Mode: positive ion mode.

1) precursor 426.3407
89.0611 <6>; 100.1132 <24>; 133.0872 <11>; 177.1115 <7> (C8H17O4+); 215.1988 <7>; 223.1700 <3>; 239.1496 <2>; 259.2269 <5>; 267.1788 <2>; 283.1754 <37> (C12H27O7+ (C9H21N lost)); 353.0925 <3>; 363.2929 <8>; 390.3603 <5>; 391.2814 <4>; 409.1682 <3>; 409.1996 <3>; 409.3179 <65> (C21H45O7+ (NH3 lost)); 426.3427 <100> (C21H48NO7+ (precursor))
Result: Ion formula C21H48NO7+; adduct and structure open. Elutes at 50 s.

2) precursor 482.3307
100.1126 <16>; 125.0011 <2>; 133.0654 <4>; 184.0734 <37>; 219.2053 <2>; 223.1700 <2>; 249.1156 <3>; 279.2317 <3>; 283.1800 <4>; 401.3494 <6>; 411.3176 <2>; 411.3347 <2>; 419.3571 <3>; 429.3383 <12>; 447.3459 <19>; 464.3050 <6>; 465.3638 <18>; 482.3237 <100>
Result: Not annotated. Elutes at 69 s.

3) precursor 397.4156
59.0633 <2>; 83.0862 <7> (C6H11+); 84.0816 <3>; 88.1116 <4>; 100.1119 <100> (C6H14N+); 173.0411 <6>; 254.1437 <3>; 285.1643 <5>; 296.1879 <3>; 298.3104 <13> (C19H40NO+ (C6H13N lost)); 310.1804 <2>; 323.2315 <4>; 337.2439 <74>; 338.1656 <3>; 338.1939 <4>; 355.2465 <4>; 379.3802 <6>; 397.4160 <61> (C25H53N2O+ (precursor))
Result: Ion formula C25H53N2O+; adduct and structure open. Elutes at 219 s.
Ranked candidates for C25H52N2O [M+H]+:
- 14% CCCCCCCCCCCCCCCCCCC(=O)NCCCCCCN (in silico)
- 86% something else

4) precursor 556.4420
89.0614 <2>; 119.0838 <3>; 133.0854 <7> (C6H13O3+); 177.1118 <3> (C8H17O4+); 371.2263 <25> (C16H35O9+ (C12H27N lost)); 377.2615 <2>; 387.3068 <2>; 403.3049 <2>; 404.3054 <3>; 405.3180 <5>; 511.3214 <6>; 521.3932 <3>; 538.4445 <2>; 539.2888 <3>; 539.3389 <2>; 539.3839 <6>; 539.4181 <8> (C28H59O9+ (NH3 lost)); 556.4435 <100> (C28H62NO9+ (precursor))
Result: Likely formula C28H58O9 ([M+NH4]+, ion C28H62NO9+). Likely class: Organooxygen compounds. Elutes at 225 s.
Ranked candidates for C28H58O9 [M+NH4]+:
- 47% Octaethylene glycol monododecyl ether, CCCCCCCCCCCCOCCOCCOCCOCCOCCOCCOCCOCCO
- 4% CCCCCCOCCOCCOCCOCCOCCOCCOCCOCCOCCCCCC
- 49% something else

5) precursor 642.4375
119.0857 <22> (C9H11+); 239.2372 <2>; 357.2630 <3>; 385.2954 <7> (C22H41O5+); 487.3454 <5> (C30H47O5+ (C8H13NO2 lost)); 491.3388 <3>; 505.3530 <10> (C30H49O6+ (C8H11NO lost)); 625.4100 <100> (C38H57O7+ (NH3 lost)); 642.4382 <51> (C38H60NO7+ (precursor))
Result: Level 4: C38H60NO7+. Elutes at 273 s.

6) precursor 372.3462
57.0732 <2>; 71.0872 <3>; 95.0865 <3>; 109.1036 <2>; 265.2524 <4>; 267.2692 <13> (C18H35O+ (C4H11NO2 lost)); 283.2630 <3>; 337.3108 <100> (C22H41O2+ (H2O + NH3 lost)); 355.1122 <6>; 355.3225 <71> (C22H43O3+ (NH3 lost)); 372.3479 <12> (C22H46NO3+ (precursor))
Result: Likely formula C22H42O3 ([M+NH4]+, ion C22H46NO3+). Elutes at 278 s.

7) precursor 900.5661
623.5048 <100>; 796.5046 <3>; 842.6035 <2>; 883.5377 <18> (C47H80O13P+ (NH3 lost))
Result: [M+NH4]+ of PI 38:6, C47H79O13P (rule-based lipid annotation). Only the total of carbons and double bonds is known. Elutes at 306 s.

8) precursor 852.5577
184.0736 <12> (C5H15NO4P+); 575.5049 <59> (C37H67O4+); 792.4852 <1>; 807.5657 <1>; 822.4945 <1>; 834.5985 <19>; 834.6520 <1>; 835.5178 <10>; 852.5500 <100>
Result: Formula only (level 4): ion C43H83NO13P+; adduct uncertain. Elutes at 317 s.

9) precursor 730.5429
86.0984 <2>; 125.0007 <7> (C2H6O4P+); 184.0736 <100> (C5H15NO4P+); 185.0765 <39>; 712.5852 <12>; 728.2653 <5>
Result: Lipid: PC 32:2 (C40H76NO8P, [M+H]+). Only the total of carbons and double bonds is known. Elutes at 358 s.

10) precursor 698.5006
119.0864 <18> (C9H11+); 413.3250 <3>; 547.4001 <3>; 681.4725 <100> (C42H65O7+ (NH3 lost)); 698.4986 <46> (C42H68NO7+ (precursor))
Result: Tentative composition C42H68NO7+. Elutes at 366 s.

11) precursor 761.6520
124.9996 <4>; 184.0730 <100> (C5H15NO4P+); 185.0760 <52>; 186.0776 <41>; 187.0804 <6>; 759.1449 <6>
Result: [M+H]+ of SM 38:0;O2, C43H89N2O6P (rule-based lipid annotation). Only the total of carbons and double bonds is known. Elutes at 374 s.

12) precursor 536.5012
236.2337 <4>; 250.2543 <8> (C17H32N+); 256.2693 <2>; 262.2532 <67> (C18H32N+); 264.2706 <2>; 280.2626 <15> (C18H34NO+); 281.0497 <4>; 500.4828 <6> (C34H62NO+ (2 H2O lost)); 518.4921 <100> (C34H64NO2+ (H2O lost)); 536.5039 <20> (C34H66NO3+ (precursor))
Result: Likely formula C34H65NO3 ([M+H]+, ion C34H66NO3+). Elutes at 378 s.

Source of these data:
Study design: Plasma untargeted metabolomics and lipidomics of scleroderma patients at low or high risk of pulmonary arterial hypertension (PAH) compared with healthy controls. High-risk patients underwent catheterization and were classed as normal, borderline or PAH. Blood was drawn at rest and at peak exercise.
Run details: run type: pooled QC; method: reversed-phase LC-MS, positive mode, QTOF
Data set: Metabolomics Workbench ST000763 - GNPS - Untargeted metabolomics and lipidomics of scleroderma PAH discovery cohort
